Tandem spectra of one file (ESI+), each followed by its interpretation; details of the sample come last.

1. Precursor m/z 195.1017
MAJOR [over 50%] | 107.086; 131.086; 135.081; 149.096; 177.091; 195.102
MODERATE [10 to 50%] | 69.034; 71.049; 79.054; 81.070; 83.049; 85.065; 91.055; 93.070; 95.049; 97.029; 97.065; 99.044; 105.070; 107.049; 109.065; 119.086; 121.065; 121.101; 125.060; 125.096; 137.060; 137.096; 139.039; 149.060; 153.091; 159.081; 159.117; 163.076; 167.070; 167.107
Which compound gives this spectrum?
Composition C11H15O3+; not identified further. Estimated probability 1.00. Retention 136 s.
Annotated peaks: 69.034 = C4H5O+ | 71.049 = C4H7O+ | 79.054 = C6H7+ | 81.070 = C6H9+ | 83.049 = C5H7O+ | 85.065 = C5H9O+ | 91.055 = C7H7+ | 93.070 = C7H9+ | 95.049 = C6H7O+ | 97.029 = C5H5O2+ (loss of C6H10O) | 97.065 = C6H9O+ (loss of C5H6O2) | 99.044 = C5H7O2+ (loss of C6H8O) | 105.070 = C8H9+ (loss of C3H6O3) | 107.049 = C7H7O+ (loss of C4H8O2) | 107.086 = C8H11+ (loss of C3H4O3) | 109.065 = C7H9O+ (loss of C4H6O2) | 119.086 = C9H11+ (loss of C2H4O3) | 121.065 = C8H9O+ (loss of C3H6O2) | 121.101 = C9H13+ (loss of C2H2O3) | 125.060 = C7H9O2+ (loss of C4H6O) | 125.096 = C8H13O+ (loss of C3H2O2) | 131.086 = C10H11+ (loss of CH2O2 + H2O) | 135.081 = C9H11O+ (loss of C2H4O2) | 137.060 = C8H9O2+ (loss of C3H6O) | 137.096 = C9H13O+ (loss of C2H2O2) | 139.039 = C7H7O3+ (loss of C4H8) | 149.060 = C9H9O2+ (loss of C2H6O) | 149.096 = C10H13O+ (loss of CH2O2) | 153.091 = C9H13O2+ (loss of C2H2O) | 159.081 = C11H11O+ (loss of 2 H2O) | 163.076 = C10H11O2+ (loss of CH4O) | 167.070 = C9H11O3+ (loss of C2H4) | 167.107 = C10H15O2+ (loss of CO) | 177.091 = C11H13O2+ (loss of H2O) | 195.102 = C11H15O3+ (precursor)

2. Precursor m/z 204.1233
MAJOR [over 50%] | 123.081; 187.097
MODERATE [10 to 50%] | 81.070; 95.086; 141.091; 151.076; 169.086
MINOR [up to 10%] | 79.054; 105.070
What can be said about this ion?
Composition C9H18NO4+; not identified further. Estimated probability 1.00. Retention 137 s.
Annotated peaks: 79.054 = C6H7+ | 81.070 = C6H9+ | 95.086 = C7H11+ | 105.070 = C8H9+ (loss of CH9NO4) | 123.081 = C8H11O+ (loss of CH7NO3) | 141.091 = C8H13O2+ (loss of CH5NO2) | 151.076 = C9H11O2+ (loss of 2 H2O + NH3) | 169.086 = C9H13O3+ (loss of H2O + NH3) | 187.097 = C9H15O4+ (loss of NH3)

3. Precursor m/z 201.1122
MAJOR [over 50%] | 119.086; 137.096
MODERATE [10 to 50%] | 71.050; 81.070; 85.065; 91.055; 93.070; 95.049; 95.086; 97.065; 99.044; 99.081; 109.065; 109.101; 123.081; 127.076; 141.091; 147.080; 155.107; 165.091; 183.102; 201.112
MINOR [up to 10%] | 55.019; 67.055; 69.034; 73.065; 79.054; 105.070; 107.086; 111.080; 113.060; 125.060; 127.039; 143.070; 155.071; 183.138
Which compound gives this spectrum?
Composition C10H17O4+; not identified further. Estimated probability 1.00. Retention 138 s.
Annotated peaks: 55.019 = C3H3O+ | 67.055 = C5H7+ | 69.034 = C4H5O+ | 71.050 = C4H7O+ | 73.065 = C4H9O+ | 79.054 = C6H7+ | 81.070 = C6H9+ | 85.065 = C5H9O+ | 91.055 = C7H7+ | 93.070 = C7H9+ | 95.049 = C6H7O+ | 95.086 = C7H11+ | 97.065 = C6H9O+ | 99.044 = C5H7O2+ | 99.081 = C6H11O+ | 105.070 = C8H9+ (loss of C2H8O4) | 107.086 = C8H11+ (loss of C2H6O4) | 109.065 = C7H9O+ (loss of C3H8O3) | 109.101 = C8H13+ (loss of C2H4O4) | 111.080 = C7H11O+ (loss of C3H6O3) | 113.060 = C6H9O2+ (loss of C4H8O2) | 119.086 = C9H11+ (loss of CH6O4) | 123.081 = C8H11O+ (loss of C2H6O3) | 125.060 = C7H9O2+ (loss of C3H8O2) | 127.039 = C6H7O3+ (loss of C4H10O) | 127.076 = C7H11O2+ (loss of C3H6O2) | 137.096 = C9H13O+ (loss of CH2O2 + H2O) | 141.091 = C8H13O2+ (loss of C2H4O2) | 143.070 = C7H11O3+ (loss of C3H6O) | 147.080 = C10H11O+ (loss of 3 H2O) | 155.071 = C8H11O3+ (loss of C2H6O) | 155.107 = C9H15O2+ (loss of CH2O2) | 165.091 = C10H13O2+ (loss of 2 H2O) | 183.102 = C10H15O3+ (loss of H2O) | 201.112 = C10H17O4+ (precursor)

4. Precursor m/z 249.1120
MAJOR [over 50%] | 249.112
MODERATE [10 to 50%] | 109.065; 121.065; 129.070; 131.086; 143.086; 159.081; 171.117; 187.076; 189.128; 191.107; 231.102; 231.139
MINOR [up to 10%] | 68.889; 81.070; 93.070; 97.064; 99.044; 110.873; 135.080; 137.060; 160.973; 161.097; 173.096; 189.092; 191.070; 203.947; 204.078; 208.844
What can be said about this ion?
Composition C14H17O4+; not identified further. Estimated probability 0.99. Retention 138 s.
Annotated peaks: 81.070 = C6H9+ | 93.070 = C7H9+ | 97.064 = C6H9O+ | 99.044 = C5H7O2+ | 109.065 = C7H9O+ | 121.065 = C8H9O+ | 129.070 = C10H9+ | 131.086 = C10H11+ | 135.080 = C9H11O+ | 137.060 = C8H9O2+ | 143.086 = C11H11+ | 159.081 = C11H11O+ (loss of C3H6O3) | 161.097 = C11H13O+ (loss of C3H4O3) | 171.117 = C13H15+ (loss of CH2O4) | 173.096 = C12H13O+ (loss of C2H4O3) | 187.076 = C12H11O2+ (loss of C2H6O2) | 191.070 = C11H11O3+ (loss of C3H6O) | 191.107 = C12H15O2+ (loss of C2H2O2) | 204.078 = C12H12O3+• | 231.102 = C14H15O3+ (loss of H2O) | 249.112 = C14H17O4+ (precursor)

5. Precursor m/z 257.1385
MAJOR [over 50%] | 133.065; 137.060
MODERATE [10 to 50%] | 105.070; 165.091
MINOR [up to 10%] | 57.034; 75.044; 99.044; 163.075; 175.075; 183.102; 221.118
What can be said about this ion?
C13H21O5+; most likely C13H20O5 as [M+H]+. No structure assigned. Estimated probability 0.97. Retention 138 s.
Annotated peaks: 57.034 = C3H5O+ | 75.044 = C3H7O2+ | 99.044 = C5H7O2+ | 105.070 = C8H9+ | 133.065 = C9H9O+ | 137.060 = C8H9O2+ | 163.075 = C10H11O2+ (loss of C3H10O3) | 165.091 = C10H13O2+ (loss of C3H8O3) | 175.075 = C11H11O2+ (loss of C2H10O3) | 183.102 = C10H15O3+ (loss of C3H6O2) | 221.118 = C13H17O3+ (loss of 2 H2O)
Structure candidates for C13H20O5 [M+H]+, most likely first: 2-[4-(3-Hydroxypropyl)-2-methoxyphenoxy]-1,3-propanediol, COc1cc(CCCO)ccc1OC(CO)CO, p=18% | something else, p=82%

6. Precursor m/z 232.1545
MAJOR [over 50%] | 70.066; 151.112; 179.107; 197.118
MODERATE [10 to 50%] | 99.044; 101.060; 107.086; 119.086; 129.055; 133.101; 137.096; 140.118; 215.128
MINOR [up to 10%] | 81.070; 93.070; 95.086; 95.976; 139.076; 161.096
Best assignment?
Composition C11H22NO4+; not identified further. Estimated probability 1.00. Retention 138 s.
Annotated peaks: 81.070 = C6H9+ | 93.070 = C7H9+ | 95.086 = C7H11+ | 99.044 = C5H7O2+ | 101.060 = C5H9O2+ | 107.086 = C8H11+ | 119.086 = C9H11+ | 129.055 = C6H9O3+ | 133.101 = C10H13+ (loss of CH9NO4) | 137.096 = C9H13O+ (loss of C2H9NO3) | 139.076 = C8H11O2+ (loss of C3H11NO2) | 151.112 = C10H15O+ (loss of CH7NO3) | 161.096 = C11H13O+ (loss of H9NO3) | 179.107 = C11H15O2+ (loss of 2 H2O + NH3) | 197.118 = C11H17O3+ (loss of H2O + NH3) | 215.128 = C11H19O4+ (loss of NH3)

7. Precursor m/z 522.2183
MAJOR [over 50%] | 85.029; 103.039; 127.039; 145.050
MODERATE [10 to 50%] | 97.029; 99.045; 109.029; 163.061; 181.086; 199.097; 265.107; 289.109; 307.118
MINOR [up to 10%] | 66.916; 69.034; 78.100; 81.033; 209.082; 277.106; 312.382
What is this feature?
C22H36NO13+; most likely C22H32O13 as [M+NH4]+. No structure assigned. Estimated probability 0.98. Retention 139 s.
Annotated peaks: 69.034 = C4H5O+ | 81.033 = C5H5O+ | 85.029 = C4H5O2+ | 97.029 = C5H5O2+ | 99.045 = C5H7O2+ | 103.039 = C4H7O3+ | 109.029 = C6H5O2+ | 127.039 = C6H7O3+ | 145.050 = C6H9O4+ | 163.061 = C6H11O5+ | 181.086 = C10H13O3+ | 199.097 = C10H15O4+ | 265.107 = C14H17O5+

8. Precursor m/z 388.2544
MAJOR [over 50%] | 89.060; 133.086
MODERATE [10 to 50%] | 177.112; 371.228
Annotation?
[M+NH4]+ of C16H34O9: Octaethylene glycol, OCCOCCOCCOCCOCCOCCOCCOCCO. Estimated probability 0.91. Retention 139 s.
Annotated peaks: 89.060 = C4H9O2+ (piece *CCOCCO) | 133.086 = C6H13O3+ (piece *CCOCCOCCO) | 177.112 = C8H17O4+ (piece *CCOCCOCCOCCO) | 371.228 = C16H35O9+ (loss of NH3)
Structure candidates for C16H34O9 [M+NH4]+, most likely first: Octaethylene glycol, OCCOCCOCCOCCOCCOCCOCCOCCO, p=91% | something else, p=9%

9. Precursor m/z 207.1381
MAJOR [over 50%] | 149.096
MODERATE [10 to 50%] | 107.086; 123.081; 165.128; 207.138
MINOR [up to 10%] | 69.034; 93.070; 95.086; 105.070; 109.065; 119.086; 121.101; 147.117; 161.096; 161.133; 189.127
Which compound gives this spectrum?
Composition C13H19O2+; not identified further. Estimated probability 1.00. Retention 140 s.
Annotated peaks: 69.034 = C4H5O+ | 93.070 = C7H9+ | 95.086 = C7H11+ | 105.070 = C8H9+ | 107.086 = C8H11+ | 109.065 = C7H9O+ (loss of C6H10O) | 119.086 = C9H11+ (loss of C4H8O2) | 121.101 = C9H13+ (loss of C4H6O2) | 123.081 = C8H11O+ (loss of C5H8O) | 147.117 = C11H15+ (loss of C2H4O2) | 149.096 = C10H13O+ (loss of C3H6O) | 161.096 = C11H13O+ (loss of C2H6O) | 161.133 = C12H17+ (loss of CH2O2) | 165.128 = C11H17O+ (loss of C2H2O) | 189.127 = C13H17O+ (loss of H2O) | 207.138 = C13H19O2+ (precursor)

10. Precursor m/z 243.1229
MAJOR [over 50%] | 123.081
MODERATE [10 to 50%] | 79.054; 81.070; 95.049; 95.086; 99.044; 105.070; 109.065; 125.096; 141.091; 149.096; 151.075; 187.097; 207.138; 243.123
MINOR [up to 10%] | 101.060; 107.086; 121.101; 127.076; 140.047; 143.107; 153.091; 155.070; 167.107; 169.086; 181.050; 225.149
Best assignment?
Composition C12H19O5+; not identified further. Estimated probability 0.99. Retention 140 s.
Annotated peaks: 79.054 = C6H7+ | 81.070 = C6H9+ | 95.049 = C6H7O+ | 95.086 = C7H11+ | 99.044 = C5H7O2+ | 101.060 = C5H9O2+ | 105.070 = C8H9+ | 107.086 = C8H11+ | 109.065 = C7H9O+ | 121.101 = C9H13+ | 123.081 = C8H11O+ | 125.096 = C8H13O+ | 127.076 = C7H11O2+ | 141.091 = C8H13O2+ | 143.107 = C8H15O2+ | 149.096 = C10H13O+ (loss of C2H6O4) | 151.075 = C9H11O2+ (loss of C3H8O3) | 153.091 = C9H13O2+ (loss of C3H6O3) | 155.070 = C8H11O3+ (loss of C4H8O2) | 167.107 = C10H15O2+ (loss of C2H4O3) | 169.086 = C9H13O3+ (loss of C3H6O2) | 181.050 = C9H9O4+ (loss of C3H10O) | 187.097 = C9H15O4+ (loss of C3H4O) | 243.123 = C12H19O5+ (precursor)

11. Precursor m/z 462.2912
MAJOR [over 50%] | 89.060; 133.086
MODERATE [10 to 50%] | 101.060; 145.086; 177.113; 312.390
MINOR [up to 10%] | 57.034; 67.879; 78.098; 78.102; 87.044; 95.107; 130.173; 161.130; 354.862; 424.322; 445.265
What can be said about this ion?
C19H44NO11+; most likely C19H40O11 as [M+NH4]+. No structure assigned. Estimated probability 0.96. Retention 142 s.
Annotated peaks: 57.034 = C3H5O+ | 87.044 = C4H7O2+ | 89.060 = C4H9O2+ | 101.060 = C5H9O2+ | 133.086 = C6H13O3+ | 145.086 = C7H13O3+ | 177.113 = C8H17O4+ | 445.265 = C19H41O11+ (loss of NH3)
Structure candidates for C19H40O11 [M+NH4]+, most likely first: OCCOCCOCCOCCOCC(O)COCCOCCOCCOCCO (in silico), p=6% | OCCOCCOCCOCCOCCOCC(O)COCCOCCOCCO (in silico), p=5% | something else, p=89%

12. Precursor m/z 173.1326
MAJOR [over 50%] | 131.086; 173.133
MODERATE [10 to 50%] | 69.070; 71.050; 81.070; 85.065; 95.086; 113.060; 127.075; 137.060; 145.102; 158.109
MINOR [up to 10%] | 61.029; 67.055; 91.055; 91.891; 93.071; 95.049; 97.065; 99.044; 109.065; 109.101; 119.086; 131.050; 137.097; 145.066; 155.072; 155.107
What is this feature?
Composition C13H17+; not identified further. Estimated probability 0.99. Retention 144 s.
Annotated peaks: 67.055 = C5H7+ | 69.070 = C5H9+ | 81.070 = C6H9+ (loss of C7H8) | 91.055 = C7H7+ (loss of C6H10) | 93.071 = C7H9+ (loss of C6H8) | 95.086 = C7H11+ (loss of C6H6) | 109.101 = C8H13+ (loss of C5H4) | 119.086 = C9H11+ (loss of C4H6) | 131.086 = C10H11+ (loss of C3H6) | 145.102 = C11H13+ (loss of C2H4) | 158.109 = C12H14+• | 173.133 = C13H17+ (precursor)

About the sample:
Species: Homo sapiens
Instrument: Q Exactive
Material: skin swab
Study: Pharm vs Control Skin study
Repository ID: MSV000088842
